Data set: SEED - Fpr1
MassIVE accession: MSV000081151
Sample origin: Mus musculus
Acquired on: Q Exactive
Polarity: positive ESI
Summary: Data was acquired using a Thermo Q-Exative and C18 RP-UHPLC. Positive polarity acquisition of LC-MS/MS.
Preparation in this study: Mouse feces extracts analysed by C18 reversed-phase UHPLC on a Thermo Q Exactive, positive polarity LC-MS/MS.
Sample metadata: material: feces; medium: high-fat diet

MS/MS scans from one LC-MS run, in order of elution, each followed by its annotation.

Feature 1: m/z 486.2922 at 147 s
60.0450 / 2
70.0654 / 57 C4H8N+
72.0810 / 5 C4H10N+
86.0966 / 15 C5H12N+
136.0760 / 4 C8H10NO+
157.0972 / 17 C7H13N2O2+
157.1335 / 9 C8H17N2O+
167.1180 / 2
169.1337 / 3
185.0923 / 16 C8H13N2O3+
185.1285 / 14 C9H17N2O2+
215.1392 / 100 C10H19N2O3+
216.1423 / 4
229.1551 / 3
272.1605 / 4
284.1598 / 10 C13H22N3O4+
302.1709 / 21 C13H24N3O5+
468.2826 / 2
C22H40N5O7+; most likely C22H39N5O7 as [M+H]+. No structure assigned. Likely class: Polypeptides.
Ranked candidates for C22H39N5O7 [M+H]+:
6% CC(C)CC(NC(=O)C(C)N)C(=O)NC(CO)C(=O)N1CCCC1C(=O)NC(C(=O)O)C(C)C (in silico)
6% CC(C)CC(N)C(=O)NC(C)C(=O)NC(CO)C(=O)N1CCCC1C(=O)NC(C(=O)O)C(C)C (in silico)
88% not listed

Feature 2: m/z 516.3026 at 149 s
70.0654 / 100 C4H8N+
72.0812 / 12 C4H10N+
74.0610 / 7 C3H8NO+
75.0234 / 6
86.0964 / 46 C5H12N+
120.0814 / 7 C8H10N+
140.0687 / 12 C5H8N4O+•
155.1624 / 5
160.2062 / 5
183.1351 / 7
183.1499 / 39 C10H19N2O+
211.1452 / 31
286.1400 / 6 C12H20N3O5+
328.2229 / 35 C16H30N3O4+
C23H42N5O8+; most likely C23H41N5O8 as [M+H]+. No structure assigned.

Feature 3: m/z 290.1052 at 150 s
70.0655 / 19 C4H8N+
72.0811 / 6 C4H10N+
78.0374 / 6 C2H8NS+
79.0544 / 11 C6H7+
84.9598 / 5
86.0601 / 100 C4H8NO+
86.0963 / 24 C5H12N+
103.0213 / 16 C4H7OS+
107.0491 / 39 C7H7O+
110.0714 / 4
120.0478 / 86 C4H10NOS+
120.0810 / 12 C8H10N+
135.0440 / 38 C8H7O2+
153.0548 / 4
192.9104 / 4
212.0742 / 4 C10H14NO2S+ loss of C2H6O3
248.9001 / 7
266.9120 / 5
Formula only (level 4): ion C12H20NO5S+; adduct uncertain.

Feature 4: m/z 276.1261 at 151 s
60.0449 / 52
70.0653 / 39
72.0810 / 18
84.0807 / 50
86.0966 / 92
93.0697 / 35 C7H9+
117.0697 / 11 C9H9+
120.0804 / 56
121.0646 / 18 C8H9O+
129.1016 / 18
130.0858 / 12
135.0802 / 100 C9H11O+
147.1130 / 27
163.0751 / 91 C10H11O2+
172.0963 / 34 C8H14NO3+
181.0856 / 83 C10H13O3+ loss of C2H9NOS
199.0965 / 38 C10H15O4+ loss of C2H7NS
259.1000 / 69 C12H19O4S+ loss of NH3
Ion formula C12H22NO4S+; adduct and structure open.

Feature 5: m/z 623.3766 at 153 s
70.0654 / 52 C4H8N+
72.0810 / 3
86.0965 / 15 C5H12N+
98.0600 / 17 C5H8NO+
126.0549 / 30 C6H8NO2+
147.0756 / 2
167.1177 / 7 C9H15N2O+
169.0968 / 4
195.1128 / 18 C10H15N2O2+
199.1803 / 7 C11H23N2O+
203.1025 / 47 C8H15N2O4+
227.1750 / 6 C12H23N2O2+
244.1286 / 7 C10H18N3O4+
268.1650 / 3
300.1545 / 55 C13H22N3O5+
301.1581 / 4
397.2081 / 100 C18H29N4O6+
398.2117 / 8
C30H51N6O8+; most likely C30H50N6O8 as [M+H]+. No structure assigned.

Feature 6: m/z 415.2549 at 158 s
70.0654 / 74 C4H8N+
72.0812 / 4 C4H10N+
84.0809 / 3
86.0965 / 29 C5H12N+
87.0554 / 4
89.0597 / 20 C4H9O2+
133.0859 / 10 C6H13O3+
169.1337 / 3
173.1285 / 25 C8H17N2O2+
185.1650 / 5 C10H21N2O+
201.1232 / 4
213.1599 / 3
215.1392 / 100 C10H19N2O3+
216.1418 / 5
C19H35N4O6+; most likely C19H34N4O6 as [M+H]+. No structure assigned.

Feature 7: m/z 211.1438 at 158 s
70.0654 / 36 C4H8N+
86.0964 / 63 C5H12N+
88.9526 / 23
124.0757 / 62 C7H10NO+ loss of C4H9NO
125.0797 / 7
133.1010 / 9 C10H13+ loss of CH6N2O2
138.0912 / 29 C8H12NO+ loss of C3H7NO
147.9897 / 8
149.0597 / 9
150.0547 / 9
164.0704 / 7
164.1076 / 18 C10H14NO+ loss of CH5NO
165.1209 / 22
166.1230 / 11
188.1220 / 17
192.1020 / 18
194.1168 / 33 C11H16NO2+ loss of NH3
211.1439 / 100 C11H19N2O2+ precursor
Ion formula C11H19N2O2+; adduct and structure open.

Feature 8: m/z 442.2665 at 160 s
70.0654 / 100 C4H8N+
72.0811 / 25 C4H10N+
84.0810 / 4 C5H10N+
86.0965 / 32 C5H12N+
110.0713 / 4
116.0705 / 4
120.0808 / 12 C8H10N+
127.0867 / 10 C6H11N2O+
136.0757 / 3
140.0683 / 3
176.1883 / 2
183.1128 / 3
200.1391 / 10 C9H18N3O2+
214.1184 / 2
215.1391 / 44 C10H19N2O3+
228.1335 / 5 C10H18N3O3+
229.1548 / 72 C11H21N2O3+
386.4226 / 2
C20H36N5O6+; most likely C20H35N5O6 as [M+H]+. No structure assigned.
Ranked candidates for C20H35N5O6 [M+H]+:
10% CCC(C)C(NC(=O)C1CCCN1C(=O)C(NC(=O)C(N)CC(N)=O)C(C)C)C(=O)O (in silico)
5% CC(C)CC(NC(=O)C1CCCN1C(=O)C(NC(=O)C(N)CC(N)=O)C(C)C)C(=O)O (in silico)
85% not listed
